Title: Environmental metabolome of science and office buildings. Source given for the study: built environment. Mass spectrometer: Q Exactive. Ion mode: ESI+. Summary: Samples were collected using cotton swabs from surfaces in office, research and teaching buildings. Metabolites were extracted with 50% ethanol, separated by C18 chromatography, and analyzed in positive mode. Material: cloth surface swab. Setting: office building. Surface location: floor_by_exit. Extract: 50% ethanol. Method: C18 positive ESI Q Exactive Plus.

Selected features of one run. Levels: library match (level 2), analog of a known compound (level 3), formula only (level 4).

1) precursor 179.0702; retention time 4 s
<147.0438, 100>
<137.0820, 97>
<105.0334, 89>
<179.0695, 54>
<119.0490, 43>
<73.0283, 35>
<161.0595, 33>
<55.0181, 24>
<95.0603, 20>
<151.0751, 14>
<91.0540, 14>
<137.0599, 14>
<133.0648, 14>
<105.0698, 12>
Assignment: Composition C10H11O3+; not identified further. (p = 1.00).
Peak assignments: 179.0695 precursor; 161.0595 C10H9O2+ (H2O lost); 151.0751 C9H11O2+ (CO lost); 147.0438 C9H7O2+ (CH4O lost); 137.0599 C8H9O2+ (C2H2O lost); 133.0648 C9H9O+ (CH2O2 lost); 119.0490 C8H7O+ (C2H4O2 lost); 105.0698 C8H9+ (C2H2O3 lost); 105.0334 C7H5O+ (C3H6O2 lost); 91.0540 C7H7+ (C3H4O3 lost); 73.0283 C3H5O2+ (C7H6O lost); 55.0181 C3H3O+ (C7H8O2 lost)

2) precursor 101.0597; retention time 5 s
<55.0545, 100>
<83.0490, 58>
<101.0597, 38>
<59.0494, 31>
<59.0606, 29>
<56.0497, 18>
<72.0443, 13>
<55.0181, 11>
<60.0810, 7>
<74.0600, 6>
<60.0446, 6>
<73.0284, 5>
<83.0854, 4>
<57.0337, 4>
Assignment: Likely formula C5H8O2 ([M+H]+, ion C5H9O2+). (p = 0.92).
Ranked candidates for C5H8O2 [M+H]+: 5-valerolactone, O=C1CCCCO1 24%; pent-2-enoic acid, CCC=CC(=O)O 11%; 4-ethyloxetan-2-one, CCC1CC(=O)O1 3%; Cyclobutanecarboxylic acid, O=C(O)C1CCC1 3%; none of these 59%
Peak assignments: 101.0597 precursor; 83.0490 C5H7O+ (H2O lost); 73.0284 C3H5O2+ (C2H4 lost); 59.0494 C3H7O+ (C2H2O lost); 55.0545 C4H7+ (CH2O2 lost); 55.0181 C3H3O+ (C2H6O lost)

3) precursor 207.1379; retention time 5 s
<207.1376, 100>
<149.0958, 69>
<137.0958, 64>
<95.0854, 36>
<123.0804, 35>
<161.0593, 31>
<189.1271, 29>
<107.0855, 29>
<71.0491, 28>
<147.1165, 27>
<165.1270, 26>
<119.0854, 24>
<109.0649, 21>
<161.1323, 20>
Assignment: Composition C13H19O2+; not identified further. (p = 0.99).
Peak assignments: 207.1376 precursor; 189.1271 C13H17O+ (H2O lost); 165.1270 C11H17O+ (C2H2O lost); 161.1323 C12H17+ (CH2O2 lost); 149.0958 C10H13O+ (C3H6O lost); 147.1165 C11H15+ (C2H4O2 lost); 137.0958 C9H13O+ (C4H6O lost); 123.0804 C8H11O+ (C5H8O lost); 119.0854 C9H11+ (C4H8O2 lost); 109.0649 C7H9O+ (C6H10O lost); 107.0855 C8H11+ (C5H8O2 lost); 95.0854 C7H11+ (C6H8O2 lost); 71.0491 C4H7O+ (C9H12O lost)

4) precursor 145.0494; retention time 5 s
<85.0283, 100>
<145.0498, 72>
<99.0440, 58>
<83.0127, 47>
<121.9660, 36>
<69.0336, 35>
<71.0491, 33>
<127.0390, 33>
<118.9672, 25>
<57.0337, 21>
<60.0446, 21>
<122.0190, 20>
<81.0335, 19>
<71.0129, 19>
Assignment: Composition C6H9O4+; not identified further. (p = 1.00).
Peak assignments: 145.0498 precursor; 127.0390 C6H7O3+ (H2O lost); 99.0440 C5H7O2+ (CH2O2 lost); 85.0283 C4H5O2+ (C2H4O2 lost); 83.0127 C4H3O2+ (C2H6O2 lost); 81.0335 C5H5O+ (CH2O2 + H2O lost); 71.0491 C4H7O+ (C2H2O3 lost); 71.0129 C3H3O2+ (C3H6O2 lost); 69.0336 C4H5O+ (C2H4O3 lost); 57.0337 C3H5O+ (C3H4O3 lost)

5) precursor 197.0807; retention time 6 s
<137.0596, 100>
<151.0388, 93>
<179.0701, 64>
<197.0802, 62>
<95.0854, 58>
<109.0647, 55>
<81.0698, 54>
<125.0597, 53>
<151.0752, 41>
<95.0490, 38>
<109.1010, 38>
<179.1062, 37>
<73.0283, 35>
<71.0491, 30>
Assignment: Likely formula C10H12O4 ([M+H]+, ion C10H13O4+). (p = 0.77).
Peak assignments: 197.0802 precursor; 179.0701 C10H11O3+ (H2O lost); 151.0752 C9H11O2+ (CH2O2 lost); 151.0388 C8H7O3+ (C2H6O lost); 137.0596 C8H9O2+ (C2H4O2 lost); 125.0597 C7H9O2+ (C3H4O2 lost); 109.1010 C8H13+ (C2O4 lost); 109.0647 C7H9O+ (C3H4O3 lost); 95.0854 C7H11+ (C3H2O4 lost); 95.0490 C6H7O+ (C4H6O3 lost); 81.0698 C6H9+ (C4H4O4 lost); 73.0283 C3H5O2+ (C7H8O2 lost); 71.0491 C4H7O+ (C6H6O3 lost)

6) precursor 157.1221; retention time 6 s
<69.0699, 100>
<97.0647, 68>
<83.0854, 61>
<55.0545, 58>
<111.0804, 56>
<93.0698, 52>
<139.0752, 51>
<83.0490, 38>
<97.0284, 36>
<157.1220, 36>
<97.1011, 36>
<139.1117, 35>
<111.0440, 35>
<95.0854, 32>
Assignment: Likely formula C9H16O2 ([M+H]+, ion C9H17O2+). (p = 0.93).
Ranked candidates for C9H16O2 [M+H]+: Hept-trans-2-en-1-yl acetate, CCCCC=CCOC(C)=O 7%; hex-2-en-1-yl propanoate, CCCC=CCOC(=O)CC 6%; Delta-nonalactone, CCCCC1CCCC(=O)O1 4%; Allyl hexanoate, C=CCOC(=O)CCCCC 3%; none of these 80%
Peak assignments: 157.1220 precursor; 139.1117 C9H15O+ (H2O lost); 111.0804 C7H11O+ (C2H6O lost); 97.1011 C7H13+ (C2H4O2 lost); 97.0647 C6H9O+ (C3H8O lost); 95.0854 C7H11+ (C2H6O2 lost); 93.0698 C7H9+ (C2H8O2 lost); 83.0854 C6H11+ (C3H6O2 lost); 83.0490 C5H7O+ (C4H10O lost); 69.0699 C5H9+ (C4H8O2 lost); 55.0545 C4H7+ (C5H10O2 lost)

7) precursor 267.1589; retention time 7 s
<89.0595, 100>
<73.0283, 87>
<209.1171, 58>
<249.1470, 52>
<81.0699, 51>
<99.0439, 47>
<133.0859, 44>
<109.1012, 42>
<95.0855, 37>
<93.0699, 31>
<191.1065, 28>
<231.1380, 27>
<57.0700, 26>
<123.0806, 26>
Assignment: Composition C15H23O4+; not identified further. (p = 0.99).
Peak assignments: 231.1380 C15H19O2+ (2 H2O lost); 209.1171 C12H17O3+ (C3H6O lost); 191.1065 C12H15O2+ (C3H8O2 lost); 123.0806 C8H11O+ (C7H12O3 lost); 109.1012 C8H13+ (C7H10O4 lost); 99.0439 C5H7O2+ (C10H16O2 lost); 95.0855 C7H11+ (C8H12O4 lost); 93.0699 C7H9+ (C8H14O4 lost); 81.0699 C6H9+ (C9H14O4 lost); 73.0283 C3H5O2+ (C12H18O2 lost); 57.0700 C4H9+

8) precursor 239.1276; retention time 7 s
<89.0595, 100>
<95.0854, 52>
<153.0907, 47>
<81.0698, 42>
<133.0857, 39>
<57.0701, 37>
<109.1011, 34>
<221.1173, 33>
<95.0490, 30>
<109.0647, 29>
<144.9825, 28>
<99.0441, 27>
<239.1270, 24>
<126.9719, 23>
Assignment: Likely formula C13H18O4 ([M+H]+, ion C13H19O4+). (p = 0.92).
Peak assignments: 239.1270 precursor; 221.1173 C13H17O3+ (H2O lost); 153.0907 C9H13O2+ (C4H6O2 lost); 133.0857 C6H13O3+ (C7H6O lost); 109.1011 C8H13+ (C5H6O4 lost); 109.0647 C7H9O+ (C6H10O3 lost); 99.0441 C5H7O2+ (C8H12O2 lost); 95.0854 C7H11+ (C6H8O4 lost); 95.0490 C6H7O+ (C7H12O3 lost); 89.0595 C4H9O2+ (C9H10O2 lost); 81.0698 C6H9+ (C7H10O4 lost); 57.0701 C4H9+ (C9H10O4 lost)

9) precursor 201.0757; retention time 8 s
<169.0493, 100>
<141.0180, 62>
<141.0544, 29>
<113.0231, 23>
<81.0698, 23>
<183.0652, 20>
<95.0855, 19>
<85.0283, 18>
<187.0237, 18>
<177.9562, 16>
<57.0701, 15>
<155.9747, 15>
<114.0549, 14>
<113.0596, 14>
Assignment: Composition C9H13O5+; not identified further. (p = 0.96).
Peak assignments: 183.0652 C9H11O4+ (H2O lost); 169.0493 C8H9O4+ (CH4O lost); 141.0544 C7H9O3+ (C2H4O2 lost); 141.0180 C6H5O4+ (C3H8O lost); 113.0596 C6H9O2+ (C3H4O3 lost); 113.0231 C5H5O3+ (C4H8O2 lost); 95.0855 C7H11+ (C2H2O5 lost); 85.0283 C4H5O2+ (C5H8O3 lost); 81.0698 C6H9+ (C3H4O5 lost); 57.0701 C4H9+ (C5H4O5 lost)

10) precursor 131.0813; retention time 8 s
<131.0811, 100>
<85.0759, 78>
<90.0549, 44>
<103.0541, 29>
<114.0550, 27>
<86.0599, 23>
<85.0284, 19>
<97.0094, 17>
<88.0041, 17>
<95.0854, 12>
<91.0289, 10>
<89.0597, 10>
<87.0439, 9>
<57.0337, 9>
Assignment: Composition C5H11N2O2+; not identified further. (p = 1.00).
Peak assignments: 131.0811 precursor; 114.0550 C5H8NO2+ (NH3 lost); 90.0549 C3H8NO2+ (C2H3N lost); 89.0597 C4H9O2+ (CH2N2 lost); 87.0439 C4H7O2+ (CH4N2 lost); 86.0599 C4H8NO+ (CH3NO lost); 85.0759 C4H9N2+ (CH2O2 lost); 85.0284 C4H5O2+ (CH6N2 lost); 57.0337 C3H5O+ (C2H6N2O lost)

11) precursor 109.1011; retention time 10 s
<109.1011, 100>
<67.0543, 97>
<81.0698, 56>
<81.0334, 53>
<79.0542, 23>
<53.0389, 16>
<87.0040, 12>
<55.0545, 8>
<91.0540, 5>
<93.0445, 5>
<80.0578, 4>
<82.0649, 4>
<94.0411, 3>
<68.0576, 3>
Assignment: Composition C8H13+; not identified further. (p = 1.00).
Peak assignments: 109.1011 precursor; 81.0698 C6H9+ (C2H4 lost); 79.0542 C6H7+ (C2H6 lost); 67.0543 C5H7+ (C3H6 lost); 55.0545 C4H7+ (C4H6 lost); 53.0389 C4H5+ (C4H8 lost)

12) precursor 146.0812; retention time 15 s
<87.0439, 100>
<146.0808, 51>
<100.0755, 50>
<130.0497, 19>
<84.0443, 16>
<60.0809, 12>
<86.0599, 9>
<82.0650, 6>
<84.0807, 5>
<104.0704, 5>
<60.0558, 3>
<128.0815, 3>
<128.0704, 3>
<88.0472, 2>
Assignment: Likely formula C6H11NO3 ([M+H]+, ion C6H12NO3+). Class: Carboxylic acids and derivatives. (p = 0.95).
Ranked candidates for C6H11NO3 [M+H]+: CN1CC(O)CC1C(=O)O 11%; O=C(O)C1CCC(O)CN1 3%; none of these 86%
Peak assignments: 146.0808 precursor; 130.0497 C5H8NO3+ (CH4 lost); 104.0704 C4H10NO2+ (C2H2O lost); 100.0755 C5H10NO+ (CH2O2 lost); 87.0439 C4H7O2+ (C2H5NO lost); 86.0599 C4H8NO+ (C2H4O2 lost); 84.0807 C5H10N+ (CH2O3 lost); 84.0443 C4H6NO+ (C2H6O2 lost); 82.0650 C5H8N+ (CH2O2 + H2O lost); 60.0809 C3H10N+ (C3H2O3 lost)

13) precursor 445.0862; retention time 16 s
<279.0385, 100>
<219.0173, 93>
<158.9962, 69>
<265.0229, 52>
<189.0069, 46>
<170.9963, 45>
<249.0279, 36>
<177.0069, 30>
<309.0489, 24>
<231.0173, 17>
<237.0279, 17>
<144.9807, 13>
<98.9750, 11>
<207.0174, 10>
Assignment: No confident match or formula.

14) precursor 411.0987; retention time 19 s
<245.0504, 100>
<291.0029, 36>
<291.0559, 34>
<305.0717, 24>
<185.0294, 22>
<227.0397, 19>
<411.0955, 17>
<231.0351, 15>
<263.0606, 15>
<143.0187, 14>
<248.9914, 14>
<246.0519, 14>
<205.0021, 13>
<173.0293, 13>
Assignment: Not annotated.

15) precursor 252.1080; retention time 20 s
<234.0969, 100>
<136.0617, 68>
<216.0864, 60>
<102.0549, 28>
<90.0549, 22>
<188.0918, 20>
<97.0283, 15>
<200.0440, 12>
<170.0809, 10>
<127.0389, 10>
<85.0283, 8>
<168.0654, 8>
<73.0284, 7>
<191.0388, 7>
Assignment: Composition C9H18NO7+; not identified further. Another ion of the same compound would help confirm this. (p = 0.96).
Peak assignments: 234.0969 C9H16NO6+ (H2O lost); 216.0864 C9H14NO5+ (2 H2O lost); 188.0918 C8H14NO4+ (CH2O2 + H2O lost); 170.0809 C8H12NO3+ (CH6O4 lost); 168.0654 C8H10NO3+ (CH8O4 lost); 127.0389 C6H7O3+ (C3H11NO4 lost); 102.0549 C4H8NO2+ (C5H10O5 lost); 97.0283 C5H5O2+ (C4H13NO5 lost); 90.0549 C3H8NO2+ (C6H10O5 lost); 85.0283 C4H5O2+ (C5H13NO5 lost); 73.0284 C3H5O2+ (C6H13NO5 lost)

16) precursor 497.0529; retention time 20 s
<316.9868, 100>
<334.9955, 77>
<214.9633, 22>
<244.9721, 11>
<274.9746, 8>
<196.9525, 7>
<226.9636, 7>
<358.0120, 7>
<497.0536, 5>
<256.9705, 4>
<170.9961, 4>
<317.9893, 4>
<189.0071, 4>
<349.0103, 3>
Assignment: No annotation.

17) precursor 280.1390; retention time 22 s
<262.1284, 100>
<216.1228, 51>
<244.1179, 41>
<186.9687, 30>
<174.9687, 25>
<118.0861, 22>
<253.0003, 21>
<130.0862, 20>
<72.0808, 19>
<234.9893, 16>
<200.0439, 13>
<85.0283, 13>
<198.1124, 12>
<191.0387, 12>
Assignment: Likely formula C11H21NO7 ([M+H]+, ion C11H22NO7+). (p = 0.95).
Ranked candidates for C11H21NO7 [M+H]+: N-(1-Deoxy-1-fructosyl)valine, CC(C)C(NCC1(O)OC(CO)C(O)C1O)C(=O)O 15%; CC(C)C(NCC(=O)C(O)C(O)C(O)CO)C(=O)O 8%; N-(1-deoxy-fructopyranos-1-yl)-valine betaine, CC(C)C(NCC1(O)OCC(O)C(O)C1O)C(=O)O 7%; none of these 70%
Peak assignments: 262.1284 C11H20NO6+ (H2O lost); 244.1179 C11H18NO5+ (2 H2O lost); 216.1228 C10H18NO4+ (CH2O2 + H2O lost); 198.1124 C10H16NO3+ (CH6O4 lost); 130.0862 C6H12NO2+ (C5H10O5 lost); 118.0861 C5H12NO2+ (C6H10O5 lost); 85.0283 C4H5O2+ (C7H17NO5 lost); 72.0808 C4H10N+

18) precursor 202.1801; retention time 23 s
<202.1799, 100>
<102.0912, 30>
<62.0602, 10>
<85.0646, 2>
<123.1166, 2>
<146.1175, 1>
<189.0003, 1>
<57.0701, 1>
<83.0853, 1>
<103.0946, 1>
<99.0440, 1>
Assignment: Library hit: 4-Hydroxy-1-(2-hydroxyethyl)-2,2,6,6-tetramethylpiperidine; C11H23NO2; [M+H]+; CC1(C)CC(O)CC(C)(C)N1CCO.
Peak assignments: 202.1799 precursor; 146.1175 C7H16NO2+ (C4H8 lost); 123.1166 C9H15+ (C2H9NO2 lost); 102.0912 C5H12NO+ (C6H12O lost); 85.0646 C5H9O+ (C6H15NO lost); 83.0853 C6H11+ (C5H13NO2 lost); 62.0602 C2H8NO+ (C9H16O lost)

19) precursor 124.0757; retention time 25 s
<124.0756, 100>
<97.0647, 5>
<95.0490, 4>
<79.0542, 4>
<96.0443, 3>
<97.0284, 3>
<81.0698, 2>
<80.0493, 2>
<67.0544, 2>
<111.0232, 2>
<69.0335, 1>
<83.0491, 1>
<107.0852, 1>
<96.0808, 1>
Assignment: Composition C7H10NO+; not identified further. (p = 0.97).
Peak assignments: 124.0756 precursor; 97.0647 C6H9O+ (HCN lost); 96.0808 C6H10N+ (CO lost); 96.0443 C5H6NO+ (C2H4 lost); 95.0490 C6H7O+ (CH3N lost); 83.0491 C5H7O+ (C2H3N lost); 81.0698 C6H9+ (HNCO lost); 80.0493 C5H6N+ (C2H4O lost); 79.0542 C6H7+ (CH3NO lost); 69.0335 C4H5O+ (C3H5N lost); 67.0544 C5H7+ (C2H3NO lost)

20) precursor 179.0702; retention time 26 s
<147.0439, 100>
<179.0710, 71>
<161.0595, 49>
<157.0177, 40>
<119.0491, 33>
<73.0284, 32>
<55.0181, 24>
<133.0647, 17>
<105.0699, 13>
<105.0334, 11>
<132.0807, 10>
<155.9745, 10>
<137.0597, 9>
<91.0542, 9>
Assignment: Composition C10H11O3+; not identified further. (p = 1.00).
Peak assignments: 179.0710 precursor; 161.0595 C10H9O2+ (H2O lost); 147.0439 C9H7O2+ (CH4O lost); 137.0597 C8H9O2+ (C2H2O lost); 133.0647 C9H9O+ (CH2O2 lost); 119.0491 C8H7O+ (C2H4O2 lost); 105.0699 C8H9+ (C2H2O3 lost); 105.0334 C7H5O+ (C3H6O2 lost); 91.0542 C7H7+ (C3H4O3 lost); 73.0284 C3H5O2+ (C7H6O lost); 55.0181 C3H3O+ (C7H8O2 lost)

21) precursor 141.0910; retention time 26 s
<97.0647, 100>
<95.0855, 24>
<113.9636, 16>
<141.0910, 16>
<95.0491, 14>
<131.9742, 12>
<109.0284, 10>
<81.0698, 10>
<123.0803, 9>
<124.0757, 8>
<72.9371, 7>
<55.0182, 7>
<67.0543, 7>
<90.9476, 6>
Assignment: Composition C8H13O2+; not identified further. (p = 0.99).
Peak assignments: 141.0910 precursor; 123.0803 C8H11O+ (H2O lost); 97.0647 C6H9O+ (C2H4O lost); 95.0855 C7H11+ (CH2O2 lost); 95.0491 C6H7O+ (C2H6O lost); 81.0698 C6H9+ (C2H4O2 lost); 67.0543 C5H7+ (C3H6O2 lost); 55.0182 C3H3O+ (C5H10O lost)

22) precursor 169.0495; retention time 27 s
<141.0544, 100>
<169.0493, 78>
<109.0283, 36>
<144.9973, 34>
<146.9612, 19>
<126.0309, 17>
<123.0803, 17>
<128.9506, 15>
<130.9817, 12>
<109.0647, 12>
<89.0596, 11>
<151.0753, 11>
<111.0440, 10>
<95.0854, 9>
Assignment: Likely formula C8H8O4 ([M+H]+, ion C8H9O4+). (p = 0.94).
Ranked candidates for C8H8O4 [M+H]+: 2,6-Dimethoxyquinone, COC1=CC(=O)C=C(OC)C1=O 9%; 2,5-dihydroxy-4-methoxybenzaldehyde, COc1cc(O)c(C=O)cc1O 5%; none of these 86%
Peak assignments: 169.0493 precursor; 141.0544 C7H9O3+ (CO lost); 126.0309 C6H6O3+•; 111.0440 C6H7O2+ (C2H2O2 lost); 109.0283 C6H5O2+ (C2H4O2 lost)

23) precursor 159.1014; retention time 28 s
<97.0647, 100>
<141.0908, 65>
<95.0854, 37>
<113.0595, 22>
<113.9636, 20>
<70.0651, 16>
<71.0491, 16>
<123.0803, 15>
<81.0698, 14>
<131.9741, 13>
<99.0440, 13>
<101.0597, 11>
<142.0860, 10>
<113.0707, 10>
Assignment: Formula only (level 4): C8H14O3, [M+H]+.
Peak assignments: 141.0908 C8H13O2+ (H2O lost); 123.0803 C8H11O+ (2 H2O lost); 113.0595 C6H9O2+ (C2H6O lost); 101.0597 C5H9O2+ (C3H6O lost); 99.0440 C5H7O2+ (C3H8O lost); 97.0647 C6H9O+ (C2H6O2 lost); 95.0854 C7H11+ (CH2O2 + H2O lost); 81.0698 C6H9+ (C2H6O3 lost); 71.0491 C4H7O+ (C4H8O2 lost)

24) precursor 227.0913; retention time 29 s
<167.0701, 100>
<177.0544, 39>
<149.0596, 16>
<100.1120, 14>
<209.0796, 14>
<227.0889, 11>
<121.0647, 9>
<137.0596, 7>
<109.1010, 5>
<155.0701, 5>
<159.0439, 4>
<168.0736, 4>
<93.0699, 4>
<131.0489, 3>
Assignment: Likely formula C11H14O5 ([M+H]+, ion C11H15O5+). (p = 0.99).
Peak assignments: 227.0889 precursor; 177.0544 C10H9O3+ (CH6O2 lost); 167.0701 C9H11O3+ (C2H4O2 lost); 159.0439 C10H7O2+ (CH8O3 lost); 155.0701 C8H11O3+ (C3H4O2 lost); 149.0596 C9H9O2+ (C2H6O3 lost); 137.0596 C8H9O2+ (C3H6O3 lost); 121.0647 C8H9O+ (C3H6O4 lost); 109.1010 C8H13+ (C3H2O5 lost)

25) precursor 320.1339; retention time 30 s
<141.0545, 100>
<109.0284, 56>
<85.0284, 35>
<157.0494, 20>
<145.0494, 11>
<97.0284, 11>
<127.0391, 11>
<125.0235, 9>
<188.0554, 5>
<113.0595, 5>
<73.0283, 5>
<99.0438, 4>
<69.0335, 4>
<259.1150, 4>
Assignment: Composition C13H22NO8+; not identified further. (p = 1.00).
Peak assignments: 188.0554 C7H10NO5+ (C6H12O3 lost); 157.0494 C7H9O4+ (C6H13NO4 lost); 145.0494 C6H9O4+ (C7H13NO4 lost); 141.0545 C7H9O3+ (C6H13NO5 lost); 127.0391 C6H7O3+ (C7H15NO5 lost); 125.0235 C6H5O3+ (C7H17NO5 lost); 113.0595 C6H9O2+; 109.0284 C6H5O2+; 99.0438 C5H7O2+; 97.0284 C5H5O2+; 85.0284 C4H5O2+; 73.0283 C3H5O2+

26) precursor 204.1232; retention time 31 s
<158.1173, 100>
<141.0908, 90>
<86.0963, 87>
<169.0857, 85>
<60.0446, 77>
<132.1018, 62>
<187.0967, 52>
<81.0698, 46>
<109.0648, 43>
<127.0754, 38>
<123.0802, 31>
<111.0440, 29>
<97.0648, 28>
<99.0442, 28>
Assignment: Composition C9H18NO4+; not identified further. (p = 0.99).
Peak assignments: 187.0967 C9H15O4+ (NH3 lost); 169.0857 C9H13O3+ (H2O + NH3 lost); 158.1173 C8H16NO2+ (CH2O2 lost); 141.0908 C8H13O2+ (CH5NO2 lost); 127.0754 C7H11O2+ (C2H7NO2 lost); 123.0802 C8H11O+ (CH7NO3 lost); 111.0440 C6H7O2+ (C3H11NO2 lost); 109.0648 C7H9O+ (C2H9NO3 lost); 99.0442 C5H7O2+ (C4H11NO2 lost); 97.0648 C6H9O+ (C3H9NO3 lost); 81.0698 C6H9+ (C3H9NO4 lost)

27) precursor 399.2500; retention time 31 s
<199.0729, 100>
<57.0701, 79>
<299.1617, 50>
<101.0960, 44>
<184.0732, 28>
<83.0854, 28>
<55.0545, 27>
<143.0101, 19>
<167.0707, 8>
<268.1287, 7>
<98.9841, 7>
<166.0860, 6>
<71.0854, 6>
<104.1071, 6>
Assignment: Tri(butoxyethyl)phosphate, CCCCOCCOP(=O)(OCCOCCCC)OCCOCCCC or a close isomer (C18H39O7P, [M+H]+). (p = 0.93).
Ranked candidates for C18H39O7P [M+H]+: Tri(butoxyethyl)phosphate, CCCCOCCOP(=O)(OCCOCCCC)OCCOCCCC 47%; none of these 53%
Peak assignments: 299.1617 C12H28O6P+ (C6H12O lost); 199.0729 C6H16O5P+; 184.0732 C9H12O4+•; 167.0707 C9H11O3+; 143.0101 C2H8O5P+; 101.0960 C6H13O+; 98.9841 H4O4P+; 83.0854 C6H11+; 71.0854 C5H11+; 57.0701 C4H9+; 55.0545 C4H7+

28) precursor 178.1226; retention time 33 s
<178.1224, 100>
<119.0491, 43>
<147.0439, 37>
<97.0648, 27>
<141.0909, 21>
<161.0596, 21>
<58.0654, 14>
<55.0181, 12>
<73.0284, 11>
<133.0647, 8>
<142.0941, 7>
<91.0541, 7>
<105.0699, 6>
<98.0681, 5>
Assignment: Composition C11H16NO+; not identified further. (p = 0.94).
Ranked candidates for C11H16NO [M]+: trimethyl(phenacyl)azanium, C[N+](C)(C)CC(=O)c1ccccc1 33%; none of these 67%
Peak assignments: 178.1224 precursor; 133.0647 C9H9O+ (C2H7N lost); 119.0491 C8H7O+ (C3H9N lost); 105.0699 C8H9+ (C3H7NO lost); 97.0648 C6H9O+ (C5H7N lost); 91.0541 C7H7+ (C4H9NO lost); 58.0654 C3H8N+ (C8H8O lost); 55.0181 C3H3O+ (C8H13N lost)

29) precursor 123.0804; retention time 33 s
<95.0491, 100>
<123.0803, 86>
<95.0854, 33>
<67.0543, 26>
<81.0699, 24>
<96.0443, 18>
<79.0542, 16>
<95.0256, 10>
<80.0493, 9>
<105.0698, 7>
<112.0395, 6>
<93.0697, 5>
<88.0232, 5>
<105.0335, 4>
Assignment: Composition C8H11O+; not identified further. Possibly formed in the source. (p = 1.00).
Peak assignments: 123.0803 precursor; 105.0698 C8H9+ (H2O lost); 95.0854 C7H11+ (CO lost); 95.0491 C6H7O+ (C2H4 lost); 93.0697 C7H9+ (CH2O lost); 81.0699 C6H9+ (C2H2O lost); 79.0542 C6H7+ (C2H4O lost); 67.0543 C5H7+ (C3H4O lost)

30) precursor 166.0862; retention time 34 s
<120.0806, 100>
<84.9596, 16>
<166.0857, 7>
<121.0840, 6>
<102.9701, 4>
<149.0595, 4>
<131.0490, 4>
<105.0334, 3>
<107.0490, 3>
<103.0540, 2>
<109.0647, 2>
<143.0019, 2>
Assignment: Formula C9H11NO2, ion [M+H]+. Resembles Phenylalanine (NC(Cc1ccccc1)C(=O)O) but not peak for peak; possibly an isomer.
Peak assignments: 166.0857 precursor; 149.0595 C9H9O2+ (NH3 lost); 131.0490 C9H7O+ (H2O + NH3 lost); 120.0806 C8H10N+ (CH2O2 lost); 107.0490 C7H7O+ (C2H5NO lost); 103.0540 C8H7+ (CH5NO2 lost)
